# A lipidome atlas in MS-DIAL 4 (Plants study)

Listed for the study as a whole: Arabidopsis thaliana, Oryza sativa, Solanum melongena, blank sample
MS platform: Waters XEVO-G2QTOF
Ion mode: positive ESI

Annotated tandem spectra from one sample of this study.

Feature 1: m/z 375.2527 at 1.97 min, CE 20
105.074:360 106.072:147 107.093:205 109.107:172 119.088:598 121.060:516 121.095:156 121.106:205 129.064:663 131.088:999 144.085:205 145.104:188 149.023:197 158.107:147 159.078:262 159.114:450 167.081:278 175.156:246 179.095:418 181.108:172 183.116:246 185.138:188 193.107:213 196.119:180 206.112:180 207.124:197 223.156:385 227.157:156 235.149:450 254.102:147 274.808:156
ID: No annotation.

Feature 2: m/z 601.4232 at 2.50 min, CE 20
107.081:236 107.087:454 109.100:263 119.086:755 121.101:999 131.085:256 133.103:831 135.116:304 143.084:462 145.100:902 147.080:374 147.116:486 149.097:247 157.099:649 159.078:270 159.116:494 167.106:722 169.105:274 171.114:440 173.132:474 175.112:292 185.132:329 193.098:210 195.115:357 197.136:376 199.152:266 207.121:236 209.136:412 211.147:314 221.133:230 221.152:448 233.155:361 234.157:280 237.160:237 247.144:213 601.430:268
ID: Composition C40H57O4+; not identified further. Class: Prenol lipids. Estimated probability 1.00.
Peaks: 601.430 = precursor; 233.155 = C15H21O2+; 221.152 = C14H21O2+; 221.133 = C17H17+; 211.147 = C16H19+; 195.115 = C15H15+; 185.132 = C14H17+; 175.112 = C12H15O+; 173.132 = C13H17+; 167.106 = C10H15O2+; 159.116 = C12H15+; 149.097 = C10H13O+; 147.116 = C11H15+; 147.080 = C10H11O+; 145.100 = C11H13+; 131.085 = C10H11+; 119.086 = C9H11+; 109.100 = C8H13+

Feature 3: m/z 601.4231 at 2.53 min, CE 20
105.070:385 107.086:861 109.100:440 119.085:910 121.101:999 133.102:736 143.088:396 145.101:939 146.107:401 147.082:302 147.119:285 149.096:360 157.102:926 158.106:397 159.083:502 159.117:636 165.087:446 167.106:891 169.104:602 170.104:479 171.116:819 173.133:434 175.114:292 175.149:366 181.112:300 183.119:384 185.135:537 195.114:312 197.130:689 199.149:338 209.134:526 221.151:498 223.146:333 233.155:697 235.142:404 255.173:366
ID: Composition C40H57O4+; not identified further. Estimated probability 1.00.
Peaks: 255.173 = C18H23O+; 233.155 = C15H21O2+; 199.149 = C15H19+; 175.149 = C13H19+; 173.133 = C13H17+; 171.116 = C13H15+; 167.106 = C10H15O2+; 159.117 = C12H15+; 157.102 = C12H13+; 149.096 = C10H13O+; 145.101 = C11H13+; 133.102 = C10H13+; 119.085 = C9H11+; 109.100 = C8H13+; 107.086 = C8H11+; 105.070 = C8H9+

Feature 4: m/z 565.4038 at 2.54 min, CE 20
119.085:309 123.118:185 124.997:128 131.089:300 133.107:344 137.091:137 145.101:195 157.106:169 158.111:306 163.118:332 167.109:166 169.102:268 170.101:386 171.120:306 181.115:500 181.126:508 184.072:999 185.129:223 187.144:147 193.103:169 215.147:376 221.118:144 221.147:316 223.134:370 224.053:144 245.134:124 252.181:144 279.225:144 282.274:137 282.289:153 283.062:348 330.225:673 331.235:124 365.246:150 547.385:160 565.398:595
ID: Not annotated.

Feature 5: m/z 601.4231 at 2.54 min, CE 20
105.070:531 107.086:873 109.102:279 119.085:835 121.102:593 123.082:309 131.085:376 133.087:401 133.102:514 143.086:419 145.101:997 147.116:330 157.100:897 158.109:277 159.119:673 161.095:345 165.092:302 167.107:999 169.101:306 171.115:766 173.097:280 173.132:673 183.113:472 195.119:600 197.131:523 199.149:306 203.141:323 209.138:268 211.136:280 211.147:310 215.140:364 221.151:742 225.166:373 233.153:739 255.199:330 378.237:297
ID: Composition C40H57O4+; not identified further. Estimated probability 1.00.
Peaks: 233.153 = C15H21O2+; 211.147 = C16H19+; 199.149 = C15H19+; 197.131 = C15H17+; 173.132 = C13H17+; 173.097 = C12H13O+; 169.101 = C13H13+; 167.107 = C10H15O2+; 165.092 = C10H13O2+; 161.095 = C11H13O+; 157.100 = C12H13+; 147.116 = C11H15+; 145.101 = C11H13+; 143.086 = C11H11+; 133.102 = C10H13+; 131.085 = C10H11+; 119.085 = C9H11+; 109.102 = C8H13+; 107.086 = C8H11+; 105.070 = C8H9+

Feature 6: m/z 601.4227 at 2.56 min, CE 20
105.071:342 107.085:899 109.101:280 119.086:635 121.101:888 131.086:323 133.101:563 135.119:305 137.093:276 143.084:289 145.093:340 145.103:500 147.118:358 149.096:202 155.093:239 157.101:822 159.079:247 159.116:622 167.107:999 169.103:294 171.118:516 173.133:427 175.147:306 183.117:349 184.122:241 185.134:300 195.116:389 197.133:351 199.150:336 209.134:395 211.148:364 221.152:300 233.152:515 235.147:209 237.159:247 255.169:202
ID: Composition C40H57O4+; not identified further. Estimated probability 1.00.
Peaks: 235.147 = C18H19+; 233.152 = C15H21O2+; 221.152 = C14H21O2+; 211.148 = C16H19+; 209.134 = C16H17+; 197.133 = C15H17+; 195.116 = C15H15+; 183.117 = C14H15+; 175.147 = C13H19+; 173.133 = C13H17+; 171.118 = C13H15+; 167.107 = C10H15O2+; 159.116 = C12H15+; 159.079 = C11H11O+; 157.101 = C12H13+; 149.096 = C10H13O+; 147.118 = C11H15+; 143.084 = C11H11+; 133.101 = C10H13+; 131.086 = C10H11+; 119.086 = C9H11+; 109.101 = C8H13+; 107.085 = C8H11+; 105.071 = C8H9+

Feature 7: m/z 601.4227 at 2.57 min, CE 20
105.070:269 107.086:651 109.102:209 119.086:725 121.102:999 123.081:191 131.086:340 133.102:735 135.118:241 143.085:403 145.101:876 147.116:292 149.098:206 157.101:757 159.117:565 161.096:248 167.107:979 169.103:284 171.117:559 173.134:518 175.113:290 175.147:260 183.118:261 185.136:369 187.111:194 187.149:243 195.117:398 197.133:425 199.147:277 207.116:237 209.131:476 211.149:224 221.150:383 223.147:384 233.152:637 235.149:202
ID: Composition C40H57O4+; not identified further. Estimated probability 1.00.
Peaks: 235.149 = C18H19+; 233.152 = C15H21O2+; 223.147 = C17H19+; 211.149 = C16H19+; 209.131 = C16H17+; 207.116 = C16H15+; 199.147 = C15H19+; 197.133 = C15H17+; 195.117 = C15H15+; 187.149 = C14H19+; 187.111 = C13H15O+; 183.118 = C14H15+; 175.147 = C13H19+; 175.113 = C12H15O+; 171.117 = C13H15+; 167.107 = C10H15O2+; 161.096 = C11H13O+; 159.117 = C12H15+; 157.101 = C12H13+; 147.116 = C11H15+; 145.101 = C11H13+; 143.085 = C11H11+; 133.102 = C10H13+; 131.086 = C10H11+; 123.081 = C8H11O+; 119.086 = C9H11+; 109.102 = C8H13+; 107.086 = C8H11+; 105.070 = C8H9+

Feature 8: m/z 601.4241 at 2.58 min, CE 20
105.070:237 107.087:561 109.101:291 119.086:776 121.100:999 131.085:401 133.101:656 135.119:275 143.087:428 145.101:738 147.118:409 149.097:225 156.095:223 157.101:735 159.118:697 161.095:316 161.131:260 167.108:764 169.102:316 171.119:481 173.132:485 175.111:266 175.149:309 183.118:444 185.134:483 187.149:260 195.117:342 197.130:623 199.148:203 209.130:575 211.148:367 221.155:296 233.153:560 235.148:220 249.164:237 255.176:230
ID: Composition C40H57O4+; not identified further. Estimated probability 1.00.
Peaks: 255.176 = C18H23O+; 249.164 = C19H21+; 235.148 = C18H19+; 233.153 = C15H21O2+; 221.155 = C14H21O2+; 211.148 = C16H19+; 199.148 = C15H19+; 195.117 = C15H15+; 187.149 = C14H19+; 183.118 = C14H15+; 175.149 = C13H19+; 175.111 = C12H15O+; 173.132 = C13H17+; 169.102 = C13H13+; 161.095 = C11H13O+; 157.101 = C12H13+; 149.097 = C10H13O+; 145.101 = C11H13+; 133.101 = C10H13+; 131.085 = C10H11+; 119.086 = C9H11+; 109.101 = C8H13+; 107.087 = C8H11+; 105.070 = C8H9+

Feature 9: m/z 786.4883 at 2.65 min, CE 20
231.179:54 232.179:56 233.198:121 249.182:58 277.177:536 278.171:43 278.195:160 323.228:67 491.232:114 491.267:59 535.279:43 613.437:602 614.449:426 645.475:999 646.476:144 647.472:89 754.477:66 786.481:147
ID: Unassigned.

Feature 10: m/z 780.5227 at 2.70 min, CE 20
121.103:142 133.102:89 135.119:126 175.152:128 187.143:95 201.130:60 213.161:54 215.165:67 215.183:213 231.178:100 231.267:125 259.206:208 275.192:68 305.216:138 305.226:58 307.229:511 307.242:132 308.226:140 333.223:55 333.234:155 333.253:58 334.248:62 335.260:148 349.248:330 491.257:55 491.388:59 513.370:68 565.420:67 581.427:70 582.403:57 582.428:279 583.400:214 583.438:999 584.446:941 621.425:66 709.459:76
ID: No confident match or formula.

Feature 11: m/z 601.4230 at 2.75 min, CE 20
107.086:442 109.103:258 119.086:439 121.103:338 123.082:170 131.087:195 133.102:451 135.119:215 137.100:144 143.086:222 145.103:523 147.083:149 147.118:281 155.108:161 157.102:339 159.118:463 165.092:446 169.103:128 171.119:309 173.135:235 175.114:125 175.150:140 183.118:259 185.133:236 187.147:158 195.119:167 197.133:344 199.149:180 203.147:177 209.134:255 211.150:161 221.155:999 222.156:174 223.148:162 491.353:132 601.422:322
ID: Composition C40H57O4+; not identified further. Estimated probability 0.99.
Peaks: 601.422 = precursor; 491.353 = C33H47O3+; 223.148 = C17H19+; 221.155 = C14H21O2+; 209.134 = C16H17+; 199.149 = C15H19+; 197.133 = C15H17+; 187.147 = C14H19+; 185.133 = C14H17+; 183.118 = C14H15+; 159.118 = C12H15+; 157.102 = C12H13+; 155.108 = C9H15O2+; 147.118 = C11H15+; 143.086 = C11H11+; 133.102 = C10H13+; 119.086 = C9H11+; 107.086 = C8H11+

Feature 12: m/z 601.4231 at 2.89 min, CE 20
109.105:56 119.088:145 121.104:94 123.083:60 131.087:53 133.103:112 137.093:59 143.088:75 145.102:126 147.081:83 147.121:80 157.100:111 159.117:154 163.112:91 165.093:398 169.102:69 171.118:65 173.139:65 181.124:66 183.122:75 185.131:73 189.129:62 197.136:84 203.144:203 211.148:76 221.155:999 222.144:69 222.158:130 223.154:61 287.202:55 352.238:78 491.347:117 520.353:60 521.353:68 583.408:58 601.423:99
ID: Composition C40H57O4+; not identified further. Class: Prenol lipids. Estimated probability 1.00.
Peaks: 601.423 = precursor; 287.202 = C19H27O2+; 221.155 = C14H21O2+; 211.148 = C16H19+; 203.144 = C14H19O+; 185.131 = C14H17+; 171.118 = C13H15+; 169.102 = C13H13+; 163.112 = C11H15O+; 159.117 = C12H15+; 157.100 = C12H13+; 147.081 = C10H11O+; 145.102 = C11H13+; 131.087 = C10H11+

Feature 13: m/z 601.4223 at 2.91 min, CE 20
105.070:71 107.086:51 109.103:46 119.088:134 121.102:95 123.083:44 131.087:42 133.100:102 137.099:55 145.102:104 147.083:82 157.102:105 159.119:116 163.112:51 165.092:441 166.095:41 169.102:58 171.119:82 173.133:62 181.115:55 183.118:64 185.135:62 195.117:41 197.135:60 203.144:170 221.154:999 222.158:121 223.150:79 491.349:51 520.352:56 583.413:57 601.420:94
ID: Composition C40H57O4+; not identified further. Class: Prenol lipids. Estimated probability 0.98.
Peaks: 601.420 = precursor; 583.413 = C40H55O3+ loss of H2O; 491.349 = C33H47O3+; 221.154 = C14H21O2+; 203.144 = C14H19O+; 195.117 = C15H15+; 173.133 = C13H17+; 169.102 = C13H13+; 165.092 = C10H13O2+; 163.112 = C11H15O+; 157.102 = C12H13+; 145.102 = C11H13+; 133.100 = C10H13+; 107.086 = C8H11+; 105.070 = C8H9+

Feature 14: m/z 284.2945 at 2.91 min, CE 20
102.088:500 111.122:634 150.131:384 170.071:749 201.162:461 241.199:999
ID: Unknown.

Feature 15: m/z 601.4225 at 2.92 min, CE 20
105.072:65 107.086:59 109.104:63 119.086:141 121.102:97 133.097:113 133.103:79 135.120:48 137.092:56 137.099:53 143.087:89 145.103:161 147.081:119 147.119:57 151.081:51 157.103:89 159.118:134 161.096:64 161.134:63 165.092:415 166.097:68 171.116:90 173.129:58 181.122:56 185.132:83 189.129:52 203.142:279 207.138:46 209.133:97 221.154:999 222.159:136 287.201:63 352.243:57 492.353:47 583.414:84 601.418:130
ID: Composition C40H57O4+; not identified further. Estimated probability 1.00.
Peaks: 601.418 = precursor; 583.414 = C40H55O3+ loss of H2O; 287.201 = C19H27O2+; 221.154 = C14H21O2+; 209.133 = C16H17+; 207.138 = C13H19O2+; 203.142 = C14H19O+; 185.132 = C14H17+; 181.122 = C11H17O2+; 171.116 = C13H15+; 165.092 = C10H13O2+; 161.096 = C11H13O+; 159.118 = C12H15+; 147.081 = C10H11O+; 143.087 = C11H11+; 119.086 = C9H11+; 107.086 = C8H11+

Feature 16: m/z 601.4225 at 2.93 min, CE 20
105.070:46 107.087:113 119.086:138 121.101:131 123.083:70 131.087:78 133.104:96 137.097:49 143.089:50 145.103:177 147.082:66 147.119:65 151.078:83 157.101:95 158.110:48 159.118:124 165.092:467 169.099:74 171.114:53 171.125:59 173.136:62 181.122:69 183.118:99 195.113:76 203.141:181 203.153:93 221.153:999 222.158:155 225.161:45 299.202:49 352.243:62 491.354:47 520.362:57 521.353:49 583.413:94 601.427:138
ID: Composition C40H57O4+; not identified further. Estimated probability 1.00.
Peaks: 601.427 = precursor; 583.413 = C40H55O3+ loss of H2O; 491.354 = C33H47O3+; 299.202 = C20H27O2+; 221.153 = C14H21O2+; 183.118 = C14H15+; 181.122 = C11H17O2+; 165.092 = C10H13O2+; 159.118 = C12H15+; 157.101 = C12H13+; 137.097 = C9H13O+; 119.086 = C9H11+; 107.087 = C8H11+; 105.070 = C8H9+

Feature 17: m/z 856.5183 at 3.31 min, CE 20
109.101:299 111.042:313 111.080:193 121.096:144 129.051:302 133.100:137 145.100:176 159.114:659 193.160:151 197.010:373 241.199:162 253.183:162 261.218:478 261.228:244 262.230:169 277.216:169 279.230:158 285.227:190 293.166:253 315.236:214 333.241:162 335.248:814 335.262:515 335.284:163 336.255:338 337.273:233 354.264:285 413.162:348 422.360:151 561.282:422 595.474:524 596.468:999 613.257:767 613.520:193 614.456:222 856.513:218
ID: Formula only (level 4): ion C45H78NO12S+; adduct uncertain.
Peaks: 856.513 = precursor; 422.360 = C26H48NO3+; 354.264 = C20H36NO4+; 337.273 = C21H37O3+; 335.262 = C18H39O3S+; 333.241 = C21H33O3+; 315.236 = C18H35O2S+; 285.227 = C17H33OS+; 279.230 = C18H31O2+; 277.216 = C18H29O2+; 241.199 = C15H29S+; 197.010 = C5H9O6S+; 145.100 = C11H13+; 133.100 = C10H13+; 111.080 = C7H11O+; 109.101 = C8H13+

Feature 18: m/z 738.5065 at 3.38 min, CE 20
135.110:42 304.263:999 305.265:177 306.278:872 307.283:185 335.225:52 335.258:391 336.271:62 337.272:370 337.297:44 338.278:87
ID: C41H73NO8P+; most likely C41H72NO8P as [M+H]+. No structure assigned. Estimated probability 0.95.
Peaks: 337.272 = C21H37O3+; 336.271 = C24H34N+; 335.258 = C21H35O3+; 306.278 = C20H36NO+; 304.263 = C20H34NO+
Candidates for C41H72NO8P [M+H]+, with the chance of each: 0.30 CCC=CCC=CCC=CCCCCCCCC(=O)OCC(O)COP(=O)(O)OCCNC(=O)CCCCCCCC=CCC=CCCCCC; 0.70 something else
